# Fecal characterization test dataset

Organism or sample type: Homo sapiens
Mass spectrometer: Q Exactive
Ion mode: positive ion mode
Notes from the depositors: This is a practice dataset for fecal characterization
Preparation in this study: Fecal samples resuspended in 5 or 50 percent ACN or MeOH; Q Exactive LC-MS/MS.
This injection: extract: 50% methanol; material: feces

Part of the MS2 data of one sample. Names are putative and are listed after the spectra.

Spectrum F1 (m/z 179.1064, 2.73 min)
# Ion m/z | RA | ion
91.0541 | 216 | C7H7+ (C4H8O2 lost)
105.0698 | 60 | C8H9+ (C3H6O2 lost)
117.0698 | 52 | C9H9+ (C2H6O2 lost)
119.0854 | 999 | C9H11+ (C2H4O2 lost)
120.0887 | 39 | 
133.1010 | 291 | C10H13+ (CH2O2 lost)
137.0959 | 139 | C9H13O+ (C2H2O lost)
161.0959 | 132 | C11H13O+ (H2O lost)
179.1064 | 202 | C11H15O2+ precursor
Spectrum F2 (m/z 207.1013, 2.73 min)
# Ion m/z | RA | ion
67.0545 | 68 | C5H7+ (C7H8O3 lost)
79.0542 | 67 | C6H7+ (C6H8O3 lost)
91.0542 | 435 | C7H7+ (C5H8O3 lost)
93.0700 | 65 | C7H9+ (C5H6O3 lost)
105.0698 | 266 | C8H9+ (C4H6O3 lost)
109.0285 | 62 | C6H5O2+ (C6H10O lost)
117.0697 | 137 | C9H9+ (C3H6O3 lost)
119.0491 | 389 | C8H7O+ (C4H8O2 lost)
119.0854 | 733 | C9H11+ (C3H4O3 lost)
125.0597 | 206 | C7H9O2+ (C5H6O lost)
129.0697 | 64 | C10H9+ (C2H6O3 lost)
133.1011 | 405 | C10H13+ (C2H2O3 lost)
143.0855 | 168 | C11H11+ (CH2O2 + H2O lost)
147.0439 | 333 | C9H7O2+ (C3H8O lost)
147.0802 | 176 | C10H11O+ (C2H4O2 lost)
161.0960 | 999 | C11H13O+ (CH2O2 lost)
163.1118 | 160 | C11H15O+ (CO2 lost)
175.0389 | 435 | 
179.1066 | 225 | C11H15O2+ (CO lost)
189.0908 | 236 | C12H13O2+ (H2O lost)
192.0412 | 86 | 
207.1012 | 349 | C12H15O3+ precursor
Spectrum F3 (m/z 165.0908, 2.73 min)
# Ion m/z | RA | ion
91.0542 | 324 | C7H7+ (C3H6O2 lost)
93.0699 | 43 | C7H9+ (C3H4O2 lost)
119.0854 | 999 | C9H11+ (CH2O2 lost)
120.0806 | 92 | 
120.0889 | 46 | 
136.0757 | 36 | 
137.0960 | 251 | C9H13O+ (CO lost)
147.0802 | 59 | C10H11O+ (H2O lost)
165.0908 | 92 | C10H13O2+ precursor
Spectrum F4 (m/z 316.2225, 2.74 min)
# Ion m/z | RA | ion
70.0653 | 32 | 
72.0810 | 36 | 
84.0808 | 72 | C5H10N+
86.0964 | 999 | C5H12N+
132.1017 | 132 | C6H14NO2+ (C9H16N2O2 lost)
157.1335 | 500 | C8H17N2O+ (C7H13NO3 lost)
158.1367 | 31 | 
185.1283 | 238 | C9H17N2O2+ (C6H13NO2 lost)
203.1390 | 95 | C9H19N2O3+ (C6H11NO lost)
Spectrum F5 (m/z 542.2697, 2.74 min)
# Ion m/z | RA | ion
86.0964 | 999 | C5H12N+
136.0392 | 124 | C7H6NO2+
138.0548 | 126 | C7H8NO2+
166.0862 | 185 | C9H12NO2+
169.1334 | 144 | C9H17N2O+
187.1439 | 369 | C9H19N2O2+
200.0915 | 218 | C9H14NO4+
218.1022 | 165 | C9H16NO5+
221.1283 | 316 | C12H17N2O2+
249.1230 | 144 | C13H17N2O3+
251.1388 | 234 | C13H19N2O3+
261.1229 | 146 | C14H17N2O3+
265.1543 | 728 | C14H21N2O3+
269.1490 | 143 | C13H21N2O4+
279.1341 | 254 | C14H19N2O4+
279.1703 | 461 | C15H23N2O3+
293.1490 | 332 | C15H21N2O4+
295.1646 | 491 | C15H23N2O4+
313.1753 | 275 | C15H25N2O5+
323.1598 | 172 | C16H23N2O5+
331.1855 | 171 | C15H27N2O6+
458.2280 | 290 | C24H32N3O6+ (CH8O4 lost)
Spectrum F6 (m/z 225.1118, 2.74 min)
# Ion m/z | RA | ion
76.0395 | 362 | 
79.0543 | 186 | C6H7+ (C6H10O4 lost)
81.0699 | 236 | C6H9+ (C6H8O4 lost)
91.0542 | 205 | C7H7+ (C5H10O4 lost)
93.0698 | 245 | C7H9+ (C5H8O4 lost)
109.1012 | 999 | C8H13+ (C4H4O4 lost)
119.0854 | 515 | C9H11+ (C3H6O4 lost)
121.0647 | 202 | C8H9O+ (C4H8O3 lost)
123.1165 | 278 | C9H15+ (C3H2O4 lost)
133.1011 | 208 | C10H13+ (C2H4O4 lost)
137.0599 | 206 | C8H9O2+ (C4H8O2 lost)
137.0956 | 178 | C9H13O+ (C3H4O3 lost)
161.0961 | 213 | C11H13O+ (CH2O2 + H2O lost)
162.0552 | 169 | 
164.0608 | 296 | 
165.0543 | 218 | C9H9O3+ (C3H8O lost)
167.0702 | 823 | C9H11O3+ (C3H6O lost)
179.0701 | 578 | C10H11O3+ (C2H6O lost)
180.1379 | 172 | 
183.0655 | 192 | C9H11O4+ (C3H6 lost)
207.1492 | 788 | 
225.1106 | 271 | C12H17O4+ precursor
Spectrum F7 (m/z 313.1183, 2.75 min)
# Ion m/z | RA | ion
70.0654 | 69 | C4H8N+
72.0811 | 52 | C4H10N+
83.0493 | 57 | C5H7O+
84.0444 | 43 | C4H6NO+
86.0964 | 115 | 
123.0439 | 153 | C7H7O2+ (C10H10N2O2 lost)
126.0549 | 999 | C6H8NO2+ (C11H9NO2 lost)
130.0645 | 90 | C9H8N+ (C8H9NO4 lost)
136.0395 | 44 | C7H6NO2+ (C10H11NO2 lost)
138.0548 | 148 | C7H8NO2+ (C10H9NO2 lost)
144.0808 | 47 | C10H10N+ (C7H7NO4 lost)
146.0600 | 238 | C9H8NO+ (C8H9NO3 lost)
161.0600 | 39 | 
166.0496 | 40 | 
170.0598 | 63 | C11H8NO+ (C6H9NO3 lost)
173.0598 | 55 | C11H9O2+ (C6H8N2O2 lost)
184.0602 | 338 | C8H10NO4+ (C9H7N lost)
188.0704 | 358 | C11H10NO2+ (C6H7NO2 lost)
243.0646 | 98 | C14H11O4+ (C3H6N2 lost)
248.1032 | 48 | 
295.0945 | 150 | 
313.1172 | 658 | C17H17N2O4+ precursor
Spectrum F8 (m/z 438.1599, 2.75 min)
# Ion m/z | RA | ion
86.0964 | 31 | 
96.0443 | 41 | C5H6NO+
98.0601 | 34 | 
126.0549 | 143 | C6H8NO2+
138.0549 | 999 | C7H8NO2+
139.0581 | 39 | 
144.0656 | 62 | C6H10NO3+
168.0655 | 253 | C8H10NO3+
186.0759 | 96 | C8H12NO4+
204.0866 | 255 | C8H14NO5+
Spectrum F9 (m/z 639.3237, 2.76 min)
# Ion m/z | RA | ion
70.0654 | 206 | C4H8N+
86.0963 | 430 | C5H12N+
116.0704 | 445 | C5H10NO2+
120.0809 | 304 | C8H10N+
164.1073 | 75 | C10H14NO+
194.1176 | 197 | C11H16NO2+
198.0915 | 300 | C13H12NO+
212.1274 | 273 | C11H18NO3+
217.1179 | 333 | C9H17N2O4+
228.1017 | 353 | C14H14NO2+
233.1649 | 152 | C14H21N2O+
264.1225 | 609 | C14H18NO4+
311.1747 | 932 | C19H23N2O2+
339.1705 | 228 | C20H23N2O3+
341.1856 | 999 | C20H25N2O3+
342.1881 | 69 | 
351.1715 | 76 | C21H23N2O3+
359.1964 | 324 | C20H27N2O4+
369.1810 | 255 | C21H25N2O4+
387.1918 | 160 | C21H27N2O5+
440.2159 | 272 | C21H32N2O8+•
470.2289 | 257 | C27H34O7+•
Spectrum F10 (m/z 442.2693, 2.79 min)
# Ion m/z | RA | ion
72.0810 | 452 | C4H10N+
107.0490 | 162 | C7H7O+
112.1120 | 41 | C7H14N+
149.0597 | 67 | C9H9O2+
205.1335 | 190 | C12H17N2O+
206.1175 | 999 | C12H16NO2+
207.1208 | 50 | 
220.1333 | 77 | C13H18NO2+
276.2064 | 74 | C16H26N3O+ (C9H10O3 lost)
277.1901 | 80 | C16H25N2O2+ (C9H11NO2 lost)
294.2168 | 52 | C16H28N3O2+ (C9H8O2 lost)
425.2430 | 65 | C25H33N2O4+ (NH3 lost)
442.2696 | 444 | C25H36N3O4+ precursor
Spectrum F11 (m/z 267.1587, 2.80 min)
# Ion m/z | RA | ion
81.0700 | 178 | C6H9+ (C9H14O4 lost)
95.0855 | 139 | C7H11+ (C8H12O4 lost)
105.0698 | 133 | C8H9+ (C7H14O4 lost)
107.0855 | 232 | C8H11+ (C7H12O4 lost)
109.0647 | 383 | C7H9O+ (C8H14O3 lost)
119.0853 | 220 | C9H11+ (C6H12O4 lost)
121.0644 | 139 | C8H9O+ (C7H14O3 lost)
123.0804 | 150 | C8H11O+ (C7H12O3 lost)
145.1010 | 261 | C11H13+ (C4H10O4 lost)
147.1166 | 283 | C11H15+ (C4H8O4 lost)
149.0963 | 287 | C10H13O+ (C5H10O3 lost)
161.1324 | 186 | C12H17+ (C3H6O4 lost)
163.1117 | 226 | C11H15O+ (C4H8O3 lost)
189.1272 | 342 | C13H17O+ (C2H6O3 lost)
191.1064 | 696 | C12H15O2+ (C3H8O2 lost)
203.1425 | 158 | C14H19O+ (CH2O2 + H2O lost)
207.1378 | 371 | C13H19O2+ (C2H4O2 lost)
209.1171 | 295 | C12H17O3+ (C3H6O lost)
219.1381 | 188 | C14H19O2+ (CH4O2 lost)
231.1376 | 221 | C15H19O2+ (2 H2O lost)
249.1477 | 313 | C15H21O3+ (H2O lost)
267.1588 | 999 | C15H23O4+ precursor
Spectrum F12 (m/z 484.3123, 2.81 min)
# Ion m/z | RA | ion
70.0654 | 974 | C4H8N+
72.0810 | 94 | C4H10N+
84.0810 | 131 | C5H10N+
86.0965 | 999 | C5H12N+
104.1068 | 95 | C5H14NO+
110.0713 | 169 | C5H8N3+
136.0753 | 99 | C8H10NO+
141.1021 | 333 | C7H13N2O+
156.0769 | 170 | C6H10N3O2+
157.1337 | 202 | C8H17N2O+
169.0971 | 881 | C8H13N2O2+
173.1283 | 231 | C8H17N2O2+
183.1492 | 375 | C10H19N2O+
184.0733 | 114 | 
185.1288 | 145 | C9H17N2O2+
203.1388 | 143 | C9H19N2O3+
211.1441 | 533 | C11H19N2O2+
282.1810 | 643 | C14H24N3O3+
367.2709 | 165 | C19H35N4O3+ (C4H7NO3 lost)
371.2287 | 163 | C17H31N4O5+ (C6H11NO lost)
395.2639 | 144 | C20H35N4O4+ (C3H7NO2 lost)
484.3112 | 214 | C23H42N5O6+ precursor
Spectrum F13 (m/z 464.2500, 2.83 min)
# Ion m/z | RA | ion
70.0654 | 338 | C4H8N+
72.0811 | 268 | C4H10N+
84.0442 | 53 | C4H6NO+
84.0809 | 234 | C5H10N+
86.0965 | 999 | C5H12N+
91.0542 | 44 | C7H7+
98.0601 | 45 | C5H8NO+
110.0713 | 52 | C5H8N3+
120.0807 | 967 | C8H10N+
130.0650 | 161 | C9H8N+
132.1017 | 43 | C6H14NO2+
136.0754 | 248 | C8H10NO+
156.0760 | 46 | C6H10N3O2+
171.1133 | 45 | C8H15N2O2+
175.0862 | 131 | C10H11N2O+
201.1241 | 45 | C9H17N2O3+
203.1384 | 74 | C9H19N2O3+
217.0969 | 140 | C12H13N2O2+
234.1235 | 493 | C12H16N3O2+
262.1185 | 205 | C13H16N3O3+
316.1602 | 47 | C12H22N5O5+ (C10H12O lost)
375.2039 | 63 | 
Spectrum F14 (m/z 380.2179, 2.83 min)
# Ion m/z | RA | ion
74.0602 | 76 | C3H8NO+
86.0964 | 207 | C5H12N+
101.0709 | 183 | C4H9N2O+
120.0807 | 54 | C8H10N+
142.1226 | 75 | C8H16NO+
143.1177 | 55 | C7H15N2O+
166.0862 | 38 | 
187.1440 | 999 | C9H19N2O2+ (C10H11NO3 lost)
188.1474 | 51 | 
215.1390 | 133 | C10H19N2O3+ (C9H11NO2 lost)
Spectrum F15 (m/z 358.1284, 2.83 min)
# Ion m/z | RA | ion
70.0654 | 108 | C4H8N+
84.0808 | 33 | 
86.0964 | 68 | C5H12N+
95.0493 | 35 | 
107.0491 | 999 | C7H7O+
108.0525 | 34 | 
137.0592 | 33 | 
163.0389 | 103 | C9H7O3+ (C10H13NO3 lost)
179.0342 | 34 | 
179.0702 | 192 | C10H11O3+ (C9H9NO3 lost)
204.0655 | 107 | C11H10NO3+ (C8H10O3 lost)
205.0495 | 382 | C11H9O4+ (C8H11NO2 lost)
221.0446 | 123 | C11H9O5+ (C8H11NO lost)
222.0761 | 132 | C11H12NO4+ (C8H8O2 lost)
223.0602 | 155 | C11H11O5+ (C8H9NO lost)
267.1013 | 100 | C17H15O3+ (C2H5NO3 lost)
295.0957 | 200 | C18H15O4+ (CH5NO2 lost)
322.1064 | 32 | 
323.0910 | 239 | C19H15O5+ (H2O + NH3 lost)
340.1180 | 50 | C19H18NO5+ (H2O lost)
341.1017 | 198 | C19H17O6+ (NH3 lost)
358.1288 | 803 | C19H20NO6+ precursor
Spectrum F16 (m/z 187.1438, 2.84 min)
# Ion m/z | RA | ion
56.0500 | 320 | C3H6N+ (C6H13NO2 lost)
58.0656 | 260 | C3H8N+ (C6H11NO2 lost)
69.0702 | 166 | C5H9+ (C4H10N2O2 lost)
70.0654 | 277 | C4H8N+ (C5H11NO2 lost)
72.0809 | 58 | C4H10N+ (C5H9NO2 lost)
73.0399 | 111 | C2H5N2O+ (C7H14O lost)
74.0602 | 499 | C3H8NO+ (C6H11NO lost)
84.0445 | 329 | C4H6NO+ (C5H13NO lost)
86.0965 | 587 | C5H12N+ (C4H7NO2 lost)
98.0964 | 101 | C6H12N+ (C3H7NO2 lost)
101.0709 | 999 | C4H9N2O+ (C5H10O lost)
118.0650 | 144 | 
124.1121 | 178 | C8H14N+ (CH5NO2 lost)
126.0913 | 120 | C7H12NO+ (C2H7NO lost)
126.1279 | 82 | C8H16N+ (CH3NO2 lost)
142.1226 | 691 | C8H16NO+ (CH3NO lost)
143.1175 | 176 | C7H15N2O+ (C2H4O lost)
144.0807 | 110 | 
146.0599 | 575 | 
170.0598 | 82 | 
170.1175 | 121 | C9H16NO2+ (NH3 lost)
187.1441 | 401 | C9H19N2O2+ precursor
Spectrum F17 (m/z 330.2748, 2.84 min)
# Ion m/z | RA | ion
70.0655 | 107 | C4H8N+
72.0811 | 121 | C4H10N+
84.0810 | 87 | C5H10N+
86.0965 | 922 | C5H12N+
98.0964 | 254 | C6H12N+
116.1069 | 999 | C6H14NO+
133.1335 | 819 | C6H17N2O+ (C11H19NO2 lost)
170.1540 | 277 | C10H20NO+ (C7H16N2O2 lost)
198.1485 | 49 | C11H20NO2+ (C6H16N2O lost)
199.1805 | 31 | 
312.0926 | 30 | 
330.2749 | 500 | C17H36N3O3+ precursor
Spectrum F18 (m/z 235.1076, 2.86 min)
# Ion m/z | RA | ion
147.0916 | 189 | C9H11N2+ (C3H4O3 lost)
161.1073 | 53 | C10H13N2+ (C2H2O3 lost)
173.0709 | 49 | C10H9N2O+ (C2H6O2 lost)
189.1021 | 166 | C11H13N2O+ (CH2O2 lost)
191.0814 | 748 | C10H11N2O2+ (C2H4O lost)
192.0847 | 35 | 
217.0972 | 976 | C12H13N2O2+ (H2O lost)
218.1005 | 55 | 
235.1077 | 999 | C12H15N2O3+ precursor
Spectrum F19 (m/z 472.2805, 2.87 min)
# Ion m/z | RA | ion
70.0654 | 119 | C4H8N+
72.0810 | 985 | C4H10N+
84.0808 | 77 | C5H10N+
86.0965 | 210 | C5H12N+
100.0756 | 66 | C5H10NO+
107.0491 | 160 | C7H7O+
112.1121 | 83 | C7H14N+
137.0597 | 232 | C8H9O2+
149.0593 | 77 | C9H9O2+
179.0704 | 76 | C10H11O3+
205.1337 | 175 | C12H17N2O+
206.1175 | 999 | C12H16NO2+
220.1337 | 63 | C13H18NO2+
235.1440 | 153 | C13H19N2O2+
236.1281 | 839 | C13H18NO3+
250.1445 | 73 | C14H20NO3+
276.2069 | 72 | C16H26N3O+ (C10H12O4 lost)
277.1895 | 86 | 
306.2159 | 74 | 
307.2001 | 56 | 
455.2531 | 112 | C26H35N2O5+ (NH3 lost)
472.2806 | 958 | C26H38N3O5+ precursor
Spectrum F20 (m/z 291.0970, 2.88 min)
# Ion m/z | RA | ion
69.0339 | 110 | C4H5O+
72.0810 | 102 | C4H10N+
81.0701 | 78 | C6H9+
83.0493 | 97 | C5H7O+
85.0283 | 91 | C4H5O2+
93.0699 | 104 | C7H9+ (C7H6N2O5 lost)
111.0441 | 76 | C6H7O2+ (C8H8N2O3 lost)
130.0651 | 999 | C9H8N+ (C5H7NO5 lost)
132.0807 | 147 | C9H10N+ (C5H5NO5 lost)
146.0602 | 145 | C9H8NO+ (C5H7NO4 lost)
159.0917 | 913 | C10H11N2+ (C4H4O5 lost)
170.0597 | 340 | C11H8NO+ (C3H7NO4 lost)
184.0756 | 345 | C12H10NO+ (C2H5NO4 lost)
185.0706 | 404 | C11H9N2O+ (C3H6O4 lost)
187.0865 | 127 | C11H11N2O+ (C3H4O4 lost)
188.0705 | 872 | C11H10NO2+ (C3H5NO3 lost)
200.0707 | 147 | C12H10NO2+ (C2H5NO3 lost)
201.1020 | 248 | C12H13N2O+ (C2H2O4 lost)
227.0816 | 676 | C13H11N2O2+ (CH2O2 + H2O lost)
245.0919 | 948 | C13H13N2O3+ (CH2O2 lost)
268.0030 | 84 | 
273.0869 | 102 | C14H13N2O4+ (H2O lost)

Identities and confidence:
F1 (179.1064): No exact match. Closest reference: 3-hydroxy-4,6-nonadienoic acid, CCC=CC=CC(O)CC(=O)O ([M+H-H2O]+ 153.0910), shifted by +26.0157 (+C2H2). Ion formula C11H15O2+. Most simply C2H2 more (two carbons and a double bond), position undetermined. The formula is firmer than the structure. Possibly an in-source product of F2.
F2 (207.1013): The ion is C12H15O3+.
F3 (165.0908): The ion is C10H13O2+.
F4 (316.2225): Likely formula C15H29N3O4 ([M+H]+, ion C15H30N3O4+).
Candidates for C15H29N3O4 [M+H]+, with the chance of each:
- Leu-Ala-Leu, CC(C)CC(N)C(=O)NC(C)C(=O)NC(CC(C)C)C(=O)O (13%)
- not listed (87%)
F5 (542.2697): Likely formula C25H39N3O10 ([M+H]+, ion C25H40N3O10+). Class: Carboxylic acids and derivatives.
Candidates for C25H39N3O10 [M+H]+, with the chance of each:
- CC(C)CC(NC(=O)C(NCC(=O)C(O)C(O)C(O)CO)C(C)O)C(=O)NC(Cc1ccccc1)C(=O)O (in silico) (16%)
- CCC(C)C(NC(=O)C(NCC(=O)C(O)C(O)C(O)CO)C(C)O)C(=O)NC(Cc1ccccc1)C(=O)O (in silico) (3%)
- not listed (81%)
F6 (225.1118): The ion is C12H17O4+.
F7 (313.1183): Likely formula C17H16N2O4 ([M+H]+, ion C17H17N2O4+).
Candidates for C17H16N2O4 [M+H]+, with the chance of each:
- Calipyridone C, Cc1cc(O)cc(=O)n1C(Cc1c[nH]c2ccccc12)C(=O)O (50%)
- 2-(2,6-dihydroxyanilino)-3-(1H-indol-3-yl)propanoic acid, O=C(O)C(Cc1c[nH]c2ccccc12)Nc1c(O)cccc1O (3%)
- not listed (47%)
F8 (438.1599): The ion is C17H28NO12+. Class: Organooxygen compounds.
F9 (639.3237): Likely formula C30H46N4O11 ([M+H]+, ion C30H47N4O11+).
Candidates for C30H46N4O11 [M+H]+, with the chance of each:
- CC(C)CC(NC(=O)C(Cc1ccccc1)NCC(=O)C(O)C(O)C(O)CO)C(=O)NC(C(=O)N1CCCC1C(=O)O)C(C)O (in silico) (11%)
- not listed (89%)
F10 (442.2693): Likely formula C25H35N3O4 ([M+H]+, ion C25H36N3O4+). Class: Phenols.
Candidates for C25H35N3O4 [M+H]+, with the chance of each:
- NCCCCN(CCCNC(=O)CCc1ccc(O)cc1)C(=O)CCc1ccc(O)cc1 (in silico) (17%)
- O=C(CCc1ccc(O)cc1)NCCCCNCCCNC(=O)CCc1ccc(O)cc1 (in silico) (3%)
- not listed (80%)
F11 (267.1587): Precursor ion composition C15H23O4+; no structure assigned.
F12 (484.3123): Likely formula C23H41N5O6 ([M+H]+, ion C23H42N5O6+).
Candidates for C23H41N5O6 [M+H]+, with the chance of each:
- CCC(C)C(N)C(=O)N1CCCC1C(=O)NC(C)C(=O)NC(C(=O)NC(C)C(=O)O)C(C)CC (in silico) (9%)
- CCC(C)C(NC(=O)C(C)NC(=O)C1CCCN1C(=O)C(N)CC(C)C)C(=O)NC(C)C(=O)O (in silico) (3%)
- not listed (88%)
F13 (464.2500): Likely formula C22H33N5O6 ([M+H]+, ion C22H34N5O6+). Class: Polypeptides.
Candidates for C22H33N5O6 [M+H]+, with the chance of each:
- CC(C)CC(NC(=O)C(Cc1ccccc1)NC(=O)C(N)CC(N)=O)C(=O)NC(C)C(=O)O (in silico) (12%)
- CCC(C)C(NC(=O)C(Cc1ccccc1)NC(=O)C(N)CC(N)=O)C(=O)NC(C)C(=O)O (in silico) (6%)
- not listed (82%)
F14 (380.2179): Likely formula C19H29N3O5 ([M+H]+, ion C19H30N3O5+). Class: Polypeptides.
Candidates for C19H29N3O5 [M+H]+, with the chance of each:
- Thr-Ile-Phe, CCC(C)C(NC(=O)C(N)C(C)O)C(=O)NC(Cc1ccccc1)C(=O)O (44%)
- Thr-Leu-Phe, CC(C)CC(NC(=O)C(N)C(C)O)C(=O)NC(Cc1ccccc1)C(=O)O (7%)
- not listed (49%)
F15 (358.1284): Ion formula probably C19H20NO6+.
F16 (187.1438): The ion is C9H19N2O2+.
F17 (330.2748): Likely formula C17H35N3O3 ([M+H]+, ion C17H36N3O3+). Class: Carboxylic acids and derivatives.
F18 (235.1076): The ion is C12H15N2O3+.
F19 (472.2805): Likely formula C26H37N3O5 ([M+H]+, ion C26H38N3O5+). Class: Phenols.
Candidates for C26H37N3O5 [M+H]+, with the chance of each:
- COc1cc(CCC(=O)NCCCN(CCCCN)C(=O)CCc2ccc(O)cc2)ccc1O (in silico) (12%)
- COc1cc(CCC(=O)N(CCCCN)CCCNC(=O)CCc2ccc(O)cc2)ccc1O (in silico) (5%)
- not listed (83%)
F20 (291.0970): C14H15N2O5+ fits the precursor and fragments; [M+H]+ of C14H14N2O5. Structure not assigned.
